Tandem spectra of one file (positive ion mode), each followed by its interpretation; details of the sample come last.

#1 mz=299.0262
184.0063 [100%][C7H6NO3S+] 299.0262 [47%][precursor] 148.0506 [26%][C7H6N3O+] 136.0393 [25%][C7H6NO2+] 120.0444 [22%][C7H6NO+] 116.0277 [19%][C3H6N3S+] 93.0335 [13%][C6H5O+] 138.0549 [11%][C7H8NO2+] 108.0444 [6%][C6H6NO+]
Which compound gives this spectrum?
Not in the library, but it fragments like sulfamethizole (Cc1nnc(NS(=O)(=O)c2ccc(N)cc2)s1) offset by +27.9949 = +CO. 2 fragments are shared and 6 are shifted. Likely C10H10N4O3S2, observed as [M+H]+. Treat the relationship as a lead only. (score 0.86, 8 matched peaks). Elutes at 7.7 min.

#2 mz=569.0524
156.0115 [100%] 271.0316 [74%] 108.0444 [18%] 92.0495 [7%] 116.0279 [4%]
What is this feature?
Unassigned. Elutes at 7.7 min.

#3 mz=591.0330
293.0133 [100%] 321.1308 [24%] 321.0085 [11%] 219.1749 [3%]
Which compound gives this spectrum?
Unassigned. Elutes at 7.7 min.

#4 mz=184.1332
121.1012 [100%][C9H13+ loss of CH5NO2] 184.1332 [88%][precursor] 138.1277 [61%][C9H16N+ loss of CH2O2] 139.1118 [57%][C9H15O+ loss of CH3NO] 93.0699 [42%][C7H9+ loss of C3H9NO2] 97.1012 [34%][C7H13+ loss of C3H5NO2] 81.0700 [29%][C6H9+] 156.1384 [21%][C9H18NO+ loss of CO] 149.0962 [20%][C10H13O+ loss of H2O + NH3] 97.0648 [17%][C6H9O+ loss of C4H9NO] 79.0544 [15%][C6H7+] 95.0855 [14%][C7H11+ loss of C3H7NO2] 107.0855 [14%][C8H11+ loss of C2H7NO2] 100.0757 [13%] 111.1168 [11%][C8H15+ loss of C2H3NO2] 83.0493 [10%][C5H7O+] 131.0855 [9%][C10H11+ loss of 2 H2O + NH3] 86.0602 [9%]
What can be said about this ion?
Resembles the [M+H-H2O]+ spectrum of Sebacic acid (O=C(O)CCCCCCCCC(=O)O, m/z 185.1172); the precursor differs by +HN -O. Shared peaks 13, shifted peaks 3. That gives C10H18NO2+. The scaffold is a hypothesis. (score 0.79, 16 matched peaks). Elutes at 7.7 min.

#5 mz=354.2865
117.0910 [100%][C6H13O2+] 309.2262 [58%][C15H33O6+ loss of C2H7N] 175.1328 [36%][C9H19O3+] 193.1429 [5%][C9H21O4+] 233.1741 [5%] 99.0801 [3%] 135.0821 [3%]
What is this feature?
Ion C17H40NO6+, likely [M+NH4]+ of C17H36O6; structure open. Class: Organooxygen compounds. Elutes at 7.8 min.
Structure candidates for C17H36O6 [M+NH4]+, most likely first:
  CCOCC(C)OCC(C)OCC(C)OCC(C)OCC(C)O (0.43)
  CCOC(C)COC(C)COC(C)COC(C)COC(C)CO (0.11)
  CCOCCCOCCCOCCCOCCCOCCCO (in silico) (0.03)
  none of these (0.43)

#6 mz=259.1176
87.0442 [100%][C4H7O2+] 155.0705 [76%][C8H11O3+] 173.0810 [15%][C8H13O4+ loss of C4H6O2] 141.1640 [6%] 105.0545 [5%][C4H9O3+] 225.8868 [5%] 259.1145 [3%][precursor] 157.1017 [3%]
What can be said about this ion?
The ion is C12H19O6+. Elutes at 7.8 min.
Structure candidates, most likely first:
  4,8,12-trimethyl-1,5,9-trioxacyclododecane-2,6,10-trione, CC1CC(=O)OC(C)CC(=O)OC(C)CC(=O)O1 as [M+H]+ (0.19)
  3R-[3R-(3R-Hydroxybutyryloxy)-butyryloxy)buteric acid, CC(O)CC(=O)OC(C)CC(=O)OC(C)CC(=O)O as [M+H-H2O]+ (0.08)
  none of these (0.73)

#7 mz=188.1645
135.1169 [100%][C10H15+ loss of 2 H2O + NH3] 153.1276 [73%][C10H17O+ loss of H2O + NH3] 97.0649 [30%][C6H9O+ loss of C4H13NO] 107.0856 [29%][C8H11+ loss of C2H11NO2] 95.0856 [25%][C7H11+ loss of C3H11NO2] 93.0701 [23%][C7H9+ loss of C3H13NO2] 111.1170 [21%][C8H15+ loss of C2H7NO2] 83.0858 [19%][C6H11+] 170.1540 [18%][C10H20NO+ loss of H2O] 81.0701 [17%][C6H9+] 111.0805 [15%][C7H11O+ loss of C3H11NO] 109.1013 [10%][C8H13+ loss of C2H9NO2] 100.0757 [9%][C5H10NO+ loss of C5H12O] 170.1174 [8%] 114.0915 [8%][C6H12NO+ loss of C4H10O] 86.0601 [7%][C4H8NO+] 188.1645 [5%][precursor] 79.0545 [5%][C6H7+]
Which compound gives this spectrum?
The ion is C10H22NO2+. Elutes at 7.8 min.

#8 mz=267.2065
250.1802 [100%][C15H24NO2+ loss of NH3] 137.0961 [54%][C9H13O+] 267.2058 [34%][precursor] 209.1173 [29%] 96.0809 [24%][C6H10N+] 220.9065 [16%] 114.0914 [14%][C6H12NO+] 249.1476 [11%] 191.1067 [8%] 99.0442 [8%][C5H7O2+] 119.0854 [8%][C9H11+] 121.1014 [8%][C9H13+] 167.1069 [7%][C10H15O2+] 109.1014 [7%][C8H13+] 189.1281 [6%][C13H17O+ loss of C2H10N2O] 123.0806 [6%][C8H11O+] 231.1382 [6%] 126.0916 [5%][C7H12NO+]
Identity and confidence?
The ion is C15H27N2O2+. Elutes at 7.8 min.

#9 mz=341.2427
154.1228 [100%][C9H16NO+] 171.1494 [63%][C9H19N2O+] 323.2332 [12%][C18H31N2O3+ loss of H2O] 305.2216 [10%][C18H29N2O2+ loss of 2 H2O] 109.1012 [7%][C8H13+] 170.1180 [3%]
Identity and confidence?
Ion C18H33N2O4+, likely [M+H]+ of C18H32N2O4; structure open. Elutes at 7.9 min.

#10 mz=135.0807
107.0856 [100%][C8H11+ loss of CO] 91.0543 [15%][C7H7+ loss of C2H4O] 135.0806 [13%][precursor] 105.0700 [13%][C8H9+ loss of CH2O] 109.0648 [9%][C7H9O+ loss of C2H2] 79.0544 [7%][C6H7+ loss of C3H4O] 93.0700 [5%][C7H9+ loss of C2H2O] 84.9600 [3%]
Identity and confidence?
The ion is C9H11O+. Class: Benzene and substituted derivatives. Elutes at 7.9 min.

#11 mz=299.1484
135.0805 [100%][C9H11O+] 107.0855 [57%][C8H11+] 129.0547 [45%][C6H9O3+] 111.0441 [28%][C6H7O2+] 83.0493 [26%][C5H7O+] 147.0653 [20%][C6H11O4+] 85.0285 [19%][C4H5O2+] 165.0758 [13%][C6H13O5+] 103.0390 [10%][C4H7O3+] 87.0441 [8%][C4H7O2+] 119.0856 [7%][C9H11+] 184.0062 [6%] 99.0443 [6%][C5H7O2+] 91.0543 [3%] 81.0337 [3%]
What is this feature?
Ion C15H23O6+, likely [M+H]+ of C15H22O6; structure open. Elutes at 7.9 min.
Structure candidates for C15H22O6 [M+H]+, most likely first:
  Cc1ccc(C2OCC(O)C(C(O)C(O)CO)O2)cc1C (0.15)
  Cc1ccc(C2OC(CO)C(O)C(C(O)CO)O2)cc1C (0.08)
  Cc1ccc(C2OCC(O)C(C(O)C(O)CO)O2)c(C)c1 (0.06)
  none of these (0.71)

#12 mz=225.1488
207.1381 [100%][C13H19O2+ loss of H2O] 89.0599 [30%] 149.0962 [25%][C10H13O+ loss of C3H8O2] 99.0441 [24%][C5H7O2+] 137.0962 [24%][C9H13O+ loss of C4H8O2] 189.1276 [20%][C13H17O+ loss of 2 H2O] 90.0630 [17%] 208.1630 [15%] 165.1274 [12%][C11H17O+ loss of C2H4O2] 107.0855 [11%][C8H11+] 123.0804 [10%][C8H11O+] 225.1462 [10%][precursor] 152.1002 [10%] 95.0489 [9%][C6H7O+] 119.0855 [8%][C9H11+] 109.0649 [8%][C7H9O+] 133.0860 [8%] 151.0963 [8%]
What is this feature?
Ion C13H21O3+, likely [M+H]+ of C13H20O3; structure open. Elutes at 7.9 min.

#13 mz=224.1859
89.0598 [100%][C4H9O2+ from *CCOCCO] 151.0966 [37%][C6H15O4+ from *OCCOCCOCCO] 207.1593 [36%][C10H23O4+ loss of NH3] 133.0860 [34%] 101.0962 [16%][C6H13O+ from *CCOCCCC] 145.1224 [15%][C8H17O2+ from *CCOCCOCCCC] 83.0857 [5%][C6H11+] 107.0703 [4%][C4H11O3+ from *OCCOCCO]
Identity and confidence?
Triethylene glycol monobutyl ether, CCCCOCCOCCOCCO; C10H22O4, [M+NH4]+. No standard was run. Class: Organooxygen compounds. Elutes at 7.9 min.
Structure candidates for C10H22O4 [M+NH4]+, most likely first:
  Triethylene glycol monobutyl ether, CCCCOCCOCCOCCO (0.96)
  none of these (0.04)

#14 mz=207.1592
89.0598 [100%][C4H9O2+] 133.0860 [13%][C6H13O3+ loss of C4H10O] 101.0962 [12%][C6H13O+] 151.0966 [8%][C6H15O4+ loss of C4H8] 83.0857 [6%][C6H11+] 145.1224 [3%] 107.0703 [3%]
Which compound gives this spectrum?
The ion is C10H23O4+. Class: Organooxygen compounds. Elutes at 7.9 min.

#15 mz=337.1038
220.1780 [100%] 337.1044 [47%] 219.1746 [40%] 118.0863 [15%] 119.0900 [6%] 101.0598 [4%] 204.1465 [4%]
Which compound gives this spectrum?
Not annotated. Elutes at 7.9 min.

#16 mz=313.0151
184.0064 [100%][C7H6NO3S+] 313.0152 [55%][precursor] 136.0394 [26%][C7H6NO2+] 148.0506 [26%][C7H6N3O+] 120.0444 [22%][C7H6NO+] 130.0167 [12%][C4H5ClN3+] 93.0336 [12%][C6H5O+] 138.0550 [11%][C7H8NO2+] 108.0444 [6%][C6H6NO+] 247.0381 [5%][C11H8ClN4O+ loss of H2O2S]
What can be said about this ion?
Ion C11H10ClN4O3S+, likely [M+H]+ of C11H9ClN4O3S; structure open. Class: Benzene and substituted derivatives. Elutes at 7.9 min.
Structure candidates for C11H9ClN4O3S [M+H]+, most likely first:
  N-[4-[(6-chloropyridazin-3-yl)sulfamoyl]phenyl]formamide, O=CNc1ccc(S(=O)(=O)Nc2ccc(Cl)nn2)cc1 (in silico) (0.23)
  none of these (0.77)

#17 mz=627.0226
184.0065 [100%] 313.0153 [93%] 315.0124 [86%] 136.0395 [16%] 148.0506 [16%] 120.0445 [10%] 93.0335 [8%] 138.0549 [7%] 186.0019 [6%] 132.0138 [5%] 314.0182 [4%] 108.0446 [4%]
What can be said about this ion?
Not annotated. Elutes at 7.9 min.

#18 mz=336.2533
219.1747 [100%][C15H23O+] 285.0095 [19%] 118.0863 [15%][C5H12NO2+] 268.9783 [6%] 301.0407 [5%] 101.0598 [4%] 203.1431 [3%] 303.0196 [3%]
Best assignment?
The ion is C20H34NO3+. Elutes at 8.0 min.

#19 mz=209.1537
99.0441 [100%][C5H7O2+] 153.0911 [72%][C9H13O2+ loss of C4H8] 133.1012 [59%][C10H13+ loss of C3H8O2] 93.0699 [35%][C7H9+] 111.0805 [27%][C7H11O+ loss of C6H10O] 173.1326 [25%][C13H17+ loss of 2 H2O] 81.0701 [20%][C6H9+] 151.1118 [20%][C10H15O+ loss of C3H6O] 209.1529 [19%][precursor] 191.1431 [18%][C13H19O+ loss of H2O] 107.0856 [16%][C8H11+] 131.0856 [16%][C10H11+ loss of C3H10O2] 105.0700 [16%][C8H9+] 163.1483 [13%][C12H19+ loss of CH2O2] 95.0855 [11%][C7H11+] 125.0961 [11%][C8H13O+ loss of C5H8O] 109.0649 [11%][C7H9O+] 149.1325 [10%][C11H17+ loss of C2H4O2]
Annotation?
The ion is C13H21O2+. Elutes at 8.0 min.

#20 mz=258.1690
241.1435 [100%][C13H21O4+ loss of NH3] 167.1432 [55%][C11H19O+ loss of C2H5NO3] 240.1590 [49%][C13H22NO3+ loss of H2O] 223.1331 [37%][C13H19O3+ loss of H2O + NH3] 111.0441 [37%][C6H7O2+] 195.1380 [30%][C12H19O2+ loss of CH5NO2] 205.1224 [24%][C13H17O2+ loss of 2 H2O + NH3] 177.1277 [18%][C12H17O+ loss of CH7NO3] 81.0700 [15%][C6H9+] 149.1324 [15%][C11H17+] 159.1167 [13%][C12H15+ loss of CH9NO4] 187.1118 [11%][C13H15O+ loss of H9NO3] 145.1012 [9%][C11H13+] 107.0854 [8%][C8H11+] 83.0492 [8%][C5H7O+] 123.1169 [8%][C9H15+] 95.0856 [8%][C7H11+] 109.1015 [6%][C8H13+]
Annotation?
The ion is C13H24NO4+. Elutes at 8.0 min.

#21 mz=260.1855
198.1852 [100%][C12H24NO+ loss of CH2O3] 161.1326 [92%][C12H17+ loss of CH9NO4] 179.1433 [63%][C12H19O+ loss of CH7NO3] 207.1384 [52%][C13H19O2+ loss of 2 H2O + NH3] 200.1646 [48%][C11H22NO2+ loss of C2H4O2] 224.1651 [47%][C13H22NO2+ loss of 2 H2O] 163.1483 [46%][C12H19+ loss of CH7NO4] 81.0702 [42%][C6H9+] 95.0857 [38%][C7H11+] 189.1271 [38%][C13H17O+ loss of H9NO3] 181.1588 [38%][C12H21O+ loss of CH5NO3] 196.1697 [34%][C12H22NO+ loss of CH2O2 + H2O] 243.1593 [33%][C13H23O4+ loss of NH3] 242.1754 [31%][C13H24NO3+ loss of H2O] 123.0807 [27%][C8H11O+] 83.0858 [23%][C6H11+] 135.1168 [22%][C10H15+] 107.0857 [21%][C8H11+]
What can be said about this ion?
The ion is C13H26NO4+. Elutes at 8.0 min.

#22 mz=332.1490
149.0599 [100%][C9H9O2+] 156.0114 [21%] 287.0173 [13%] 105.0336 [11%][C7H5O+] 108.0445 [4%] 219.1736 [3%]
Identity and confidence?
The ion is C18H22NO5+. Elutes at 8.0 min.

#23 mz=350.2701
219.1746 [100%][C15H23O+] 308.9991 [46%] 132.1019 [17%][C6H14NO2+] 114.0914 [3%]
Best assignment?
Ion C21H36NO3+, likely [M+H]+ of C21H35NO3; structure open. Class: Benzene and substituted derivatives. Elutes at 8.1 min.

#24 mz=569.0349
156.0114 [100%] 285.0203 [62%] 108.0444 [22%][C6H6NO+] 92.0494 [9%][C6H6N+]
Annotation?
The ion is C20H19Cl2N8O4S2+. Class: Benzene and substituted derivatives. Elutes at 8.1 min.

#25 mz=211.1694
107.0856 [100%][C8H11+] 175.1483 [49%][C13H19+ loss of 2 H2O] 105.0700 [44%][C8H9+] 135.1168 [32%][C10H15+ loss of C3H8O2] 193.1587 [29%][C13H21O+ loss of H2O] 133.1012 [16%][C10H13+ loss of C3H10O2] 119.0856 [15%] 95.0856 [12%][C7H11+] 81.0700 [9%][C6H9+] 125.0961 [7%][C8H13O+ loss of C5H10O] 93.0699 [6%][C7H9+] 123.1169 [6%][C9H15+ loss of C4H8O2] 211.1693 [6%][precursor] 79.0544 [6%][C6H7+] 87.0805 [5%][C5H11O+] 109.1012 [5%][C8H13+] 121.1012 [5%][C9H13+ loss of C4H10O2] 153.1274 [4%][C10H17O+ loss of C3H6O]
What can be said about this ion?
Ion C13H23O2+, likely [M+H]+ of C13H22O2; structure open. Elutes at 8.1 min.

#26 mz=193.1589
107.0856 [100%][C8H11+ loss of C5H10O] 135.1168 [77%][C10H15+ loss of C3H6O] 175.1483 [73%][C13H19+ loss of H2O] 105.0699 [45%][C8H9+ loss of C5H12O] 133.1012 [44%][C10H13+ loss of C3H8O] 193.1587 [37%][precursor] 119.0856 [29%][C9H11+ loss of C4H10O] 93.0701 [13%][C7H9+] 95.0856 [11%][C7H11+ loss of C6H10O] 81.0701 [9%][C6H9+] 79.0546 [8%][C6H7+] 147.1168 [7%][C11H15+ loss of C2H6O] 151.0390 [7%] 137.0961 [6%][C9H13O+ loss of C4H8] 91.0543 [6%][C7H7+] 121.1013 [5%][C9H13+ loss of C4H8O] 175.1124 [5%] 109.1012 [5%][C8H13+ loss of C5H8O]
Identity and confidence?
The ion is C13H21O+. Possibly an in-source product of scan 25. Elutes at 8.2 min.

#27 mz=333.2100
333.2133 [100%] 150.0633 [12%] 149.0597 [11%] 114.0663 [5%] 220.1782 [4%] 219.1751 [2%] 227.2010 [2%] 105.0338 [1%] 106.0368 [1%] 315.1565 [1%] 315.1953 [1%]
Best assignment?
No confident match or formula. Elutes at 8.2 min.

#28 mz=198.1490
198.1489 [100%][precursor] 135.1168 [84%][C10H15+ loss of CH5NO2] 152.1435 [75%][C10H18N+ loss of CH2O2] 153.1275 [37%][C10H17O+ loss of CH3NO] 107.0856 [30%][C8H11+ loss of C3H9NO2] 93.0699 [26%][C7H9+] 97.0648 [20%][C6H9O+] 170.1540 [17%][C10H20NO+ loss of CO] 81.0701 [15%][C6H9+] 95.0856 [13%][C7H11+] 79.0544 [12%][C6H7+] 111.1168 [12%][C8H15+ loss of C3H5NO2] 100.0757 [12%][C5H10NO+ loss of C6H10O] 163.1119 [10%][C11H15O+ loss of H2O + NH3] 109.1012 [9%][C8H13+ loss of C3H7NO2] 111.0805 [9%][C7H11O+ loss of C4H9NO] 83.0857 [9%][C6H11+] 114.0914 [9%][C6H12NO+ loss of C5H8O]
What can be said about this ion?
The ion is C11H20NO2+. Elutes at 8.2 min.

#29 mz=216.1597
198.1489 [100%][C11H20NO2+ loss of H2O] 135.1168 [27%][C10H15+ loss of CH7NO3] 152.1435 [24%][C10H18N+ loss of CH2O2 + H2O] 153.1275 [14%][C10H17O+ loss of CH5NO2] 170.1540 [9%][C10H20NO+ loss of CH2O2] 107.0855 [7%][C8H11+] 180.1383 [6%][C11H18NO+ loss of 2 H2O] 97.0648 [5%][C6H9O+] 93.0699 [5%][C7H9+] 163.1118 [4%][C11H15O+ loss of 2 H2O + NH3] 81.0701 [4%][C6H9+] 95.0855 [3%] 111.1168 [3%]
Best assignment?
Ion C11H22NO3+, likely [M+H]+ of C11H21NO3; structure open. Elutes at 8.2 min.
Structure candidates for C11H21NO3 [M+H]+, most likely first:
  11-amino-11-oxoundecanoic acid, NC(=O)CCCCCCCCCC(=O)O (in silico) (0.19)
  11-amino-2-oxoundecanoic acid, NCCCCCCCCCC(=O)C(=O)O (0.03)
  none of these (0.78)
